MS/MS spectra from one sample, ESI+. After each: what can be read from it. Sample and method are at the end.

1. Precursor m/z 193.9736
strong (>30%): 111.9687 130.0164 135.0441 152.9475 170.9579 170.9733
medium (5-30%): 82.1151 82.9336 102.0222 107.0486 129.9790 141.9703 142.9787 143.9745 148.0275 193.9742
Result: Unknown. Retention time: 538 s.

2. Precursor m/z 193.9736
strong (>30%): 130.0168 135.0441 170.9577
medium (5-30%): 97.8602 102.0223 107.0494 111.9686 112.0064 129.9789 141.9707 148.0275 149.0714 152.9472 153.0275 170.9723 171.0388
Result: Not annotated. Retention time: 566 s.

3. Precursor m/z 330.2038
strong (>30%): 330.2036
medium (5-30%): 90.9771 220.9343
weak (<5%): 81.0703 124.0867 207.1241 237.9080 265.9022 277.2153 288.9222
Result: Unassigned. Retention time: 581 s.

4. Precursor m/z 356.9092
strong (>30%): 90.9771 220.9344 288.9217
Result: Not annotated. Retention time: 515 s.

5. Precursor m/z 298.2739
strong (>30%): 81.0705 [C6H9+] 83.0861 [C6H11+] 95.0860 [C7H11+] 97.1016 [C7H13+] 109.1015 [C8H13+ (loss of C10H23NO2)] 111.1171 [C8H15+ (loss of C10H21NO2)] 123.1171 [C9H15+ (loss of C9H21NO2)] 133.1012 [C10H13+ (loss of C8H23NO2)] 155.1429 [C10H19O+ (loss of C8H17NO)] 161.1324 [C12H17+ (loss of C6H19NO2)] 245.2263 [C18H29+ (loss of 2 H2O + NH3)] 263.2369 [C18H31O+ (loss of H2O + NH3)] 298.2742 [precursor]
medium (5-30%): 85.1018 [C6H13+] 93.0704 [C7H9+] 107.0859 [C8H11+ (loss of C10H25NO2)] 119.0858 [C9H11+ (loss of C9H25NO2)] 121.1014 [C9H13+ (loss of C9H23NO2)] 137.1325 [C10H17+ (loss of C8H19NO2)] 141.1274 [C9H17O+ (loss of C9H19NO)] 147.1168 [C11H15+ (loss of C7H21NO2)] 149.1326 [C11H17+ (loss of C7H19NO2)] 163.1477 [C12H19+ (loss of C6H17NO2)] 165.1273 175.1480 179.1430 280.2631 281.2472
Result: Ion formula C18H36NO2+; adduct and structure open. Retention time: 556 s.

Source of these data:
Acquired on: Q Exactive
Preparation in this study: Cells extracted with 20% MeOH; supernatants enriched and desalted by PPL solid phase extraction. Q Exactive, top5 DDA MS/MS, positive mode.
Run type: standard
Method: Q Exactive, positive mode, top5 DDA
Data set: Pseudonitzschia Cell Extracts 191228
MassIVE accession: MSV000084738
